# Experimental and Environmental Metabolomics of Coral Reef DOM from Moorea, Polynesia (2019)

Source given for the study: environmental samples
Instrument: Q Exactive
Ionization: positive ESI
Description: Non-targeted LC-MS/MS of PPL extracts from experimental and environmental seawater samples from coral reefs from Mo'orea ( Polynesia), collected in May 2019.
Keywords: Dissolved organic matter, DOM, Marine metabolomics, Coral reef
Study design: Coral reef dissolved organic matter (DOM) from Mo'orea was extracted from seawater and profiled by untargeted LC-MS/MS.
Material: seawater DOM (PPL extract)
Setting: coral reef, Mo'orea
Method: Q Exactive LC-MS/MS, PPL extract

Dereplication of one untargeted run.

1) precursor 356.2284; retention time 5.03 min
[89.0599,14] <C4H9O2+>; [101.0598,5] <C5H9O2+>; [103.0755,6] <C5H11O2+>; [114.0915,5]; [117.0547,100] <C5H9O3+>; [131.0704,15] <C6H11O3+>; [133.0860,8] <C6H13O3+>; [147.1017,4]; [161.0811,7] <C7H13O4+>; [173.0964,3]; [187.1119,3]; [201.0913,3]; [215.1071,6]; [228.1600,3]; [229.1226,5]; [231.1383,4]; [233.1176,4]; [243.1019,5]; [247.1332,4]; [257.1174,5]; [261.1124,7]; [270.2068,6]; [275.1279,12]; [279.1229,5]; [288.2174,5]; [289.1073,4]; [293.1386,10]; [303.1228,11]; [303.1592,7]; [307.1185,4]; [321.0966,4]; [321.1335,23]; [321.1698,7]; [324.1447,4]; [338.1611,4]; [339.1442,18]
Ion C15H34NO8+, likely [M+NH4]+ of C15H30O8; structure open.
Structure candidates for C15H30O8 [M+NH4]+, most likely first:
  CCOCCOCCOCCOCCOCCOCC(=O)OC, p=0.18
  not listed, p=0.82

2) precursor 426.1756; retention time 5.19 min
[96.0809,29]; [199.1120,20] <C14H15O+>; [215.1075,19] <C14H15O2+>; [229.1225,20] <C15H17O2+>; [239.1079,22]; [241.1229,24] <C16H17O2+>; [243.1020,20] <C15H15O3+>; [253.1241,19]; [257.1176,29] <C16H17O3+>; [267.1383,20] <C18H19O2+>; [271.1332,22] <C17H19O3+>; [285.1128,32] <C17H17O4+>; [285.1489,21] <C18H21O3+>; [299.1285,32] <C18H19O4+>; [301.1441,20] <C18H21O4+>; [303.1232,25] <C17H19O5+>; [313.1076,34] <C18H17O5+>; [313.1442,27] <C19H21O4+>; [317.1387,31] <C18H21O5+>; [327.1230,31] <C19H19O5+>; [327.1599,36]; [331.1183,44] <C18H19O6+>; [331.1552,25] <C19H23O5+>; [345.1336,59] <C19H21O6+>; [345.1709,41]; [349.1290,30] <C18H21O7+>; [355.1549,24]; [359.1128,24] <C19H19O7+>; [363.1447,54] <C19H23O7+>; [373.1281,53] <C20H21O7+>; [373.1661,57]; [377.1246,27] <C19H21O8+>; [391.1389,100] <C20H23O8+>; [391.1773,64]; [409.1502,82] <C20H25O9+>; [409.1874,21]
Composition C20H28NO9+; not identified further.

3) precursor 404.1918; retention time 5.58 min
[95.0493,32] <C6H7O+>; [109.0650,32] <C7H9O+>; [123.0806,31] <C8H11O+>; [165.0912,32] <C10H13O2+>; [177.0911,34] <C11H13O2+>; [181.0865,31] <C10H13O3+>; [189.0914,40] <C12H13O2+>; [193.0862,34] <C11H13O3+>; [203.1069,40] <C13H15O2+>; [205.0863,31] <C12H13O3+>; [217.0865,38] <C13H13O3+>; [221.1172,34] <C13H17O3+>; [231.1021,55]; [235.0969,39]; [245.1177,46] <C15H17O3+>; [249.1127,50]; [259.0969,52] <C15H15O4+>; [263.0922,34]; [263.1282,46] <C15H19O4+>; [273.1127,50] <C16H17O4+>; [277.1076,56] <C15H17O5+>; [291.1230,93] <C16H19O5+>; [295.1181,43] <C15H19O6+>; [305.1024,37] <C16H17O6+>; [305.1391,49] <C17H21O5+>; [309.0975,37] <C15H17O7+>; [309.1339,89] <C16H21O6+>; [319.1180,64] <C17H19O6+>; [323.1129,39] <C16H19O7+>; [323.1495,72] <C17H23O6+>; [327.1444,38] <C16H23O7+>; [337.1286,96] <C17H21O7+>; [341.1599,40] <C17H25O7+>; [351.1442,96] <C18H23O7+>; [355.1390,58] <C17H23O8+>; [369.1550,100] <C18H25O8+>
Ion C18H30NO9+, likely [M+NH4]+ of C18H26O9; structure open.

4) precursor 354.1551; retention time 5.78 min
[89.0599,4]; [117.0547,5] <C5H9O3+>; [145.1014,4]; [171.1169,4]; [182.0814,4]; [210.0765,4] <C10H12NO4+>; [213.1275,4]; [215.1072,4]; [220.0971,31] <C12H14NO3+>; [231.1026,4]; [231.1382,5] <C15H19O2+>; [234.1126,4] <C13H16NO3+>; [245.1539,5] <C16H21O2+>; [248.0921,100] <C13H14NO4+>; [255.1384,5]; [259.0969,4]; [259.1332,5] <C16H19O3+>; [262.1079,9] <C14H16NO4+>; [273.1129,4]; [273.1488,11]; [276.1244,6] <C15H18NO4+>; [277.1439,4]; [280.1184,77] <C14H18NO5+>; [290.1029,7] <C15H16NO5+>; [291.1231,7] <C16H19O5+>; [291.1595,8]; [294.1343,10] <C15H20NO5+>; [301.1437,13]; [304.1187,7] <C16H18NO5+>; [319.1180,9] <C17H19O6+>; [319.1544,33]; [322.1294,18] <C16H20NO6+>; [336.1458,7]; [337.1280,10] <C17H21O7+>; [337.1653,22]; [354.1552,21] <C17H24NO7+ precursor>
Composition C17H24NO7+; not identified further.

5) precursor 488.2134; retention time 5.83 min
[81.0702,21] <C6H9+>; [83.0495,14] <C5H7O+>; [87.0443,15] <C4H7O2+>; [89.0599,54] <C4H9O2+>; [95.0493,17] <C6H7O+>; [97.0650,14] <C6H9O+>; [99.0806,37] <C6H11O+>; [109.0651,17] <C7H9O+>; [117.0548,100] <C5H9O3+>; [133.0861,40] <C6H13O3+>; [143.1069,18] <C8H15O2+>; [155.0706,14] <C8H11O3+>; [167.0708,15] <C9H11O3+>; [181.0863,14] <C10H13O3+>; [187.1332,14] <C10H19O3+>; [189.0915,14] <C12H13O2+>; [231.1018,14] <C14H15O3+>; [273.1130,15]; [287.1286,15]; [301.1078,15]; [315.1236,19]; [329.1393,17] <C19H21O5+>; [343.1183,17] <C19H19O6+>; [347.1500,14] <C19H23O6+>; [357.1341,19] <C20H21O6+>; [361.1291,19] <C19H21O7+>; [375.1449,28] <C20H23O7+>; [379.1398,15] <C19H23O8+>; [389.1609,16] <C21H25O7+>; [393.1560,24] <C20H25O8+>; [403.1397,18] <C21H23O8+>; [407.1750,19]; [421.1494,23] <C21H25O9+>; [435.1602,24]; [453.1765,28] <C22H29O10+>; [471.2797,17]
Ion C22H34NO11+, likely [M+NH4]+ of C22H30O11; structure open.

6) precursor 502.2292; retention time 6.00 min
[81.0701,20] <C6H9+>; [83.0494,22] <C5H7O+>; [87.0442,30] <C4H7O2+>; [89.0599,41] <C4H9O2+>; [95.0492,28] <C6H7O+>; [99.0442,26] <C5H7O2+>; [109.0650,32] <C7H9O+>; [117.0548,100] <C5H9O3+>; [119.0856,21] <C9H11+>; [121.0649,20] <C8H9O+>; [123.0807,23] <C8H11O+>; [131.0705,24] <C6H11O3+>; [135.0806,24] <C9H11O+>; [151.0757,23] <C9H11O2+>; [155.0705,21] <C8H11O3+>; [163.0756,21] <C10H11O2+>; [167.0707,24] <C9H11O3+>; [173.0960,21] <C12H13O+>; [177.0911,20] <C11H13O2+>; [181.0862,23] <C10H13O3+>; [311.1279,21]; [315.1234,21]; [329.1394,27]; [343.1180,21]; [343.1548,20] <C20H23O5+>; [357.1339,27] <C20H21O6+>; [371.1496,26] <C21H23O6+>; [375.1450,27] <C20H23O7+>; [389.1606,37] <C21H25O7+>; [403.1775,22]; [407.1780,25] <C17H29NO10+•>; [417.1541,31] <C22H25O8+>; [435.1717,30]; [449.1830,39]; [467.1518,20]; [467.1958,32]
Composition C23H36NO11+; not identified further.

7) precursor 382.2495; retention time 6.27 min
[119.0492,36] <C8H7O+>; [176.1072,100] <C11H14NO+>; [190.1227,9] <C12H16NO+>; [241.1226,2]; [259.1331,2]; [287.1280,3]; [301.1436,4]; [319.1542,4]; [329.1382,3]; [329.1751,2]; [333.1344,2]; [347.1490,8]; [347.1863,3]; [365.1590,7]; [382.2497,55] <C23H32N3O2+ precursor>
Ion C23H32N3O2+, likely [M+H]+ of C23H31N3O2; structure open. Likely class: Benzene and substituted derivatives.

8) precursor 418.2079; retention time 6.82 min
[83.0494,34] <C5H7O+>; [95.0493,34] <C6H7O+>; [97.0649,40] <C6H9O+>; [109.0649,36] <C7H9O+>; [111.0442,33] <C6H7O2+>; [123.0806,34] <C8H11O+>; [129.0548,36] <C6H9O3+>; [163.0756,34] <C10H11O2+>; [167.0707,37] <C9H11O3+>; [185.0810,47] <C9H13O4+>; [189.0914,35] <C12H13O2+>; [201.1123,39] <C10H17O4+>; [203.1071,38] <C13H15O2+>; [217.0866,34] <C13H13O3+>; [221.1169,33] <C13H17O3+>; [231.1020,48]; [245.1176,61]; [249.1119,41]; [263.1281,39]; [273.1126,62] <C16H17O4+>; [277.1078,37]; [291.1231,68] <C16H19O5+>; [305.1390,61] <C17H21O5+>; [309.1339,53] <C16H21O6+>; [319.1182,47] <C17H19O6+>; [323.1497,69] <C17H23O6+>; [333.1335,49] <C18H21O6+>; [333.1704,33]; [337.1285,48] <C17H21O7+>; [337.1660,46] <C18H25O6+>; [341.1604,35] <C17H25O7+>; [351.1442,100] <C18H23O7+>; [351.1817,48]; [365.1595,39] <C19H25O7+>; [369.1547,53] <C18H25O8+>; [383.1719,61]
Ion C19H32NO9+, likely [M+NH4]+ of C19H28O9; structure open.

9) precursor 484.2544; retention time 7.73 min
[95.0492,65] <C6H7O+>; [95.0856,56] <C7H11+>; [107.0857,76] <C8H11+>; [109.0649,70] <C7H9O+>; [119.0857,62] <C9H11+>; [123.0806,68] <C8H11O+>; [133.1013,58] <C10H13+>; [135.0805,63] <C9H11O+>; [145.1012,61] <C11H13+>; [161.0964,61] <C11H13O+>; [165.0911,60] <C10H13O2+>; [199.1122,57] <C14H15O+>; [227.1081,60]; [283.1332,63]; [297.1487,62]; [311.1281,63]; [311.1646,64]; [315.1597,58]; [325.1437,57]; [329.1383,74]; [339.1595,71] <C21H23O4+>; [343.1542,65]; [357.1330,64]; [357.1702,71] <C21H25O5+>; [371.1483,70] <C21H23O6+>; [371.1865,92] <C22H27O5+>; [389.1590,100] <C21H25O7+>; [389.1975,56] <C22H29O6+>; [399.1806,75] <C23H27O6+>; [417.1536,88]; [417.1929,85]; [431.2097,82]; [435.1548,91]; [449.1768,87]; [449.2300,86]; [467.1826,60]
Ion C24H38NO9+, likely [M+NH4]+ of C24H34O9; structure open.

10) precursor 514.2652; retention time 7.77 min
[81.0702,44] <C6H9+>; [83.0494,44] <C5H7O+>; [93.0700,49] <C7H9+>; [95.0493,67] <C6H7O+>; [95.0857,48] <C7H11+>; [97.0649,41] <C6H9O+>; [99.0442,100] <C5H7O2+>; [107.0856,67] <C8H11+>; [109.0649,70] <C7H9O+>; [109.1013,43] <C8H13+>; [119.0857,53] <C9H11+>; [121.0650,44] <C8H9O+>; [121.1013,50] <C9H13+>; [123.0806,62] <C8H11O+>; [133.1012,51] <C10H13+>; [135.0806,64] <C9H11O+>; [147.0807,42] <C10H11O+>; [151.0758,45] <C9H11O2+>; [155.0705,47] <C8H11O3+>; [157.1015,41] <C12H13+>; [161.0964,50] <C11H13O+>; [165.0913,46] <C10H13O2+>; [167.0708,51] <C9H11O3+>; [173.0958,44] <C12H13O+>; [177.0914,46] <C11H13O2+>; [181.0861,50] <C10H13O3+>; [189.0913,44] <C12H13O2+>; [215.1075,43] <C14H15O2+>; [387.1435,41]; [401.2010,53]; [419.1622,41]; [429.1929,52]; [447.2122,52]; [461.2178,42] <C25H33O8+>; [479.1890,45]; [479.2335,46]
Ion C25H40NO10+, likely [M+NH4]+ of C25H36O10; structure open.

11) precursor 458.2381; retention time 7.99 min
[95.0493,49] <C6H7O+>; [95.0856,44] <C7H11+>; [107.0857,50] <C8H11+>; [109.0650,52] <C7H9O+>; [119.0856,45] <C9H11+>; [123.0807,45] <C8H11O+>; [133.1012,44] <C10H13+>; [135.0807,43] <C9H11O+>; [163.0756,43] <C10H11O2+>; [167.0707,43] <C9H11O3+>; [173.0961,49] <C12H13O+>; [181.0862,44] <C10H13O3+>; [192.1384,48] <C12H18NO+>; [203.1069,42] <C13H15O2+>; [215.1076,43] <C14H15O2+>; [229.1232,47] <C15H17O2+>; [271.1335,52]; [285.1492,55]; [299.1284,48]; [303.1233,42]; [303.1597,49]; [313.1440,61] <C19H21O4+>; [317.1389,44]; [331.1546,72] <C19H23O5+>; [345.1707,68] <C20H25O5+>; [349.1656,48] <C19H25O6+>; [359.1494,54] <C20H23O6+>; [363.1437,47] <C19H23O7+>; [363.1810,65] <C20H27O6+>; [373.1644,51] <C21H25O6+>; [377.1600,51] <C20H25O7+>; [391.1758,100] <C21H27O7+>; [405.1896,49]; [409.1478,45]; [409.1872,80] <C21H29O8+>; [423.2059,77]
Composition C22H36NO9+; not identified further.

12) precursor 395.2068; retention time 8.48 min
[81.0701,37] <C6H9+>; [93.0700,33] <C7H9+>; [95.0857,37] <C7H11+>; [99.0441,37] <C5H7O2+>; [105.0699,32] <C8H9+>; [107.0857,42] <C8H11+>; [109.0649,41] <C7H9O+>; [109.1013,31] <C8H13+>; [115.0755,100] <C6H11O2+>; [119.0856,44] <C9H11+>; [121.1013,31] <C9H13+>; [123.0805,40] <C8H11O+>; [133.1013,38] <C10H13+>; [135.0806,38] <C9H11O+>; [157.1014,33] <C12H13+>; [159.1171,35] <C12H15+>; [161.0964,33] <C11H13O+>; [171.1169,35] <C13H15+>; [173.0963,36] <C12H13O+>; [187.1119,35] <C13H15O+>; [215.1070,36] <C14H15O2+>; [229.1228,32] <C15H17O2+>; [239.1435,33]; [257.1538,40] <C17H21O2+>; [271.1696,35] <C18H23O2+>; [285.1491,40] <C18H21O3+>; [299.1646,63] <C19H23O3+>; [303.1595,36] <C18H23O4+>; [317.1755,48] <C19H25O4+>; [327.1596,44] <C20H23O4+>; [345.1705,56] <C20H25O5+>; [359.1859,33] <C21H27O5+>; [360.1891,34]; [363.1809,33] <C20H27O6+>; [377.1958,51] <C21H29O6+>; [378.2007,34]
Ion C21H31O7+, likely [M+H]+ of C21H30O7; structure open.

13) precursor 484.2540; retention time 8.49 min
[81.0701,49] <C6H9+>; [93.0700,61] <C7H9+>; [95.0493,59] <C6H7O+>; [95.0857,59] <C7H11+>; [105.0700,50] <C8H9+>; [107.0856,73] <C8H11+>; [109.0650,69] <C7H9O+>; [119.0856,56] <C9H11+>; [121.0649,48] <C8H9O+>; [121.1013,56] <C9H13+>; [123.0805,56] <C8H11O+>; [133.1013,61] <C10H13+>; [135.0805,62] <C9H11O+>; [145.1013,54] <C11H13+>; [149.0962,53] <C10H13O+>; [157.1018,53] <C12H13+>; [159.1169,48] <C12H15+>; [161.0963,54] <C11H13O+>; [165.0913,49] <C10H13O2+>; [167.0708,51] <C9H11O3+>; [171.1167,50] <C13H15+>; [173.0963,51] <C12H13O+>; [187.1120,53] <C13H15O+>; [203.1068,53] <C13H15O2+>; [297.1499,49]; [311.1653,49]; [329.1761,48]; [339.1601,57] <C21H23O4+>; [357.1711,64] <C21H25O5+>; [371.1870,73]; [389.1978,70]; [399.1772,53]; [417.1916,100] <C23H29O7+>; [431.2002,62]; [435.2115,77]; [449.2213,97]
Ion C24H38NO9+, likely [M+NH4]+ of C24H34O9; structure open.

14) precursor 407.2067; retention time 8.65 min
[81.0701,54] <C6H9+>; [93.0700,59] <C7H9+>; [95.0493,55] <C6H7O+>; [95.0856,64] <C7H11+>; [105.0700,64] <C8H9+>; [107.0856,91] <C8H11+>; [109.0649,65] <C7H9O+>; [109.1014,63] <C8H13+>; [119.0856,78] <C9H11+>; [121.1013,63] <C9H13+>; [123.0805,57] <C8H11O+>; [133.1013,60] <C10H13+>; [135.0804,63] <C9H11O+>; [145.1014,66] <C11H13+>; [149.0964,49] <C10H13O+>; [157.1012,64] <C12H13+>; [159.0806,51] <C11H11O+>; [159.1170,55] <C12H15+>; [161.0963,58] <C11H13O+>; [171.1168,61] <C13H15+>; [173.0964,58] <C12H13O+>; [175.1119,50] <C12H15O+>; [199.1122,49] <C14H15O+>; [213.1280,55] <C15H17O+>; [241.1228,50] <C16H17O2+>; [255.1389,57] <C17H19O2+>; [269.1537,62] <C18H21O2+>; [283.1693,52] <C19H23O2+>; [297.1488,61] <C19H21O3+>; [311.1644,65] <C20H23O3+>; [315.1595,61] <C19H23O4+>; [329.1754,72] <C20H25O4+>; [357.1699,68] <C21H25O5+>; [375.1814,49] <C21H27O6+>; [389.1960,69] <C22H29O6+>; [407.2071,100] <C22H31O7+ precursor>
Composition C22H31O7+; not identified further.

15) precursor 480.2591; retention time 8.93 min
[81.0702,43] <C6H9+>; [93.0700,46] <C7H9+>; [95.0492,44] <C6H7O+>; [95.0857,56] <C7H11+>; [105.0700,47] <C8H9+>; [107.0856,64] <C8H11+>; [109.0649,47] <C7H9O+>; [109.1013,48] <C8H13+>; [111.0805,39] <C7H11O+>; [119.0857,69] <C9H11+>; [121.0649,41] <C8H9O+>; [121.1014,55] <C9H13+>; [123.0805,41] <C8H11O+>; [131.0858,38] <C10H11+>; [133.1013,51] <C10H13+>; [135.0805,42] <C9H11O+>; [145.1014,44] <C11H13+>; [147.1171,38] <C11H15+>; [149.0962,43] <C10H13O+>; [157.1014,46] <C12H13+>; [159.0808,39] <C11H11O+>; [159.1169,52] <C12H15+>; [161.0963,44] <C11H13O+>; [171.1170,41] <C13H15+>; [173.0961,36] <C12H13O+>; [325.1803,39]; [353.1755,44] <C22H25O4+>; [367.1905,59] <C23H27O4+>; [385.2016,62] <C23H29O5+>; [395.1834,41]; [399.2181,41] <C24H31O5+>; [413.1955,70] <C24H29O6+>; [427.2043,49]; [431.2136,72]; [445.2222,100] <C25H33O7+>; [463.2401,60]
Ion C25H38NO8+, likely [M+NH4]+ of C25H34O8; structure open.

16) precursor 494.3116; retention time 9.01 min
[81.0691,6] <C6H9+>; [84.0436,14] <C4H6NO+>; [93.0689,5]; [95.0481,5]; [95.0845,6]; [101.0587,6]; [105.0700,5] <C8H9+>; [107.0857,6] <C8H11+>; [109.0650,5] <C7H9O+>; [109.1014,5] <C8H13+>; [116.0708,31] <C5H10NO2+>; [119.0857,8] <C9H11+>; [121.0649,4] <C8H9O+>; [121.1013,7] <C9H13+>; [123.0805,5] <C8H11O+>; [124.0758,7] <C7H10NO+>; [125.0599,5] <C7H9O2+>; [133.1013,6] <C10H13+>; [135.0806,6] <C9H11O+>; [142.0863,5] <C7H12NO2+>; [143.0705,6] <C7H11O3+>; [145.1014,6] <C11H13+>; [147.1170,4] <C11H15+>; [149.0963,5] <C10H13O+>; [156.1023,8] <C8H14NO2+>; [157.1000,5]; [159.1171,5] <C12H15+>; [171.1169,6] <C13H15+>; [173.0960,5] <C12H13O+>; [175.1120,5] <C12H15O+>; [248.1649,15] <C15H22NO2+>; [381.2084,5]; [399.2231,5]; [459.2431,8]; [476.3017,81] <C27H42NO6+>; [494.3123,100] <C27H44NO7+ precursor>
Composition C27H44NO7+; not identified further.

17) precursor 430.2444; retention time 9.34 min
[93.0701,49] <C7H9+>; [95.0494,45] <C6H7O+>; [95.0857,49] <C7H11+>; [97.0650,38] <C6H9O+>; [99.0443,42] <C5H7O2+>; [105.0701,36] <C8H9+>; [107.0857,53] <C8H11+>; [109.0650,48] <C7H9O+>; [109.1014,48] <C8H13+>; [119.0857,53] <C9H11+>; [121.1014,48] <C9H13+>; [123.0806,45] <C8H11O+>; [133.1014,39] <C10H13+>; [135.0807,44] <C9H11O+>; [145.1014,40] <C11H13+>; [149.0966,43] <C10H13O+>; [161.0964,40] <C11H13O+>; [165.0914,38] <C10H13O2+>; [173.0962,43] <C12H13O+>; [215.1078,38] <C14H15O2+>; [229.1232,42] <C15H17O2+>; [243.1389,53]; [257.1541,43]; [271.1334,59]; [285.1489,52] <C18H21O3+>; [289.1442,44]; [303.1596,88] <C18H23O4+>; [317.1755,63] <C19H25O4+>; [321.1704,41] <C18H25O5+>; [331.1545,69] <C19H23O5+>; [335.1861,65] <C19H27O5+>; [345.1700,53] <C20H25O5+>; [349.1654,54] <C19H25O6+>; [363.1805,100] <C20H27O6+>; [381.1916,92] <C20H29O7+>; [395.2104,67]
Ion C21H36NO8+, likely [M+NH4]+ of C21H32O8; structure open.

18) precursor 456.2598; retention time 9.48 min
[81.0702,54] <C6H9+>; [93.0701,53] <C7H9+>; [95.0493,55] <C6H7O+>; [95.0857,64] <C7H11+>; [105.0700,44] <C8H9+>; [107.0857,67] <C8H11+>; [109.0650,58] <C7H9O+>; [109.1014,77] <C8H13+>; [119.0857,56] <C9H11+>; [121.1014,53] <C9H13+>; [123.0807,57] <C8H11O+>; [133.1014,63] <C10H13+>; [135.0807,47] <C9H11O+>; [145.1014,47] <C11H13+>; [149.0964,47] <C10H13O+>; [159.1171,44] <C12H15+>; [161.0963,45] <C11H13O+>; [165.0914,50] <C10H13O2+>; [171.1171,49] <C13H15+>; [175.1122,44] <C12H15O+>; [177.0911,44] <C11H13O2+>; [269.1540,48]; [283.1696,43]; [297.1489,52]; [311.1648,54] <C20H23O3+>; [315.1596,59]; [329.1754,77] <C20H25O4+>; [343.1907,55] <C21H27O4+>; [347.1864,50] <C20H27O5+>; [357.1704,55] <C21H25O5+>; [361.2016,59] <C21H29O5+>; [375.1807,56] <C21H27O6+>; [389.1964,100] <C22H29O6+>; [407.1679,44]; [407.2080,87] <C22H31O7+>; [421.2264,72]
Ion C23H38NO8+, likely [M+NH4]+ of C23H34O8; structure open.
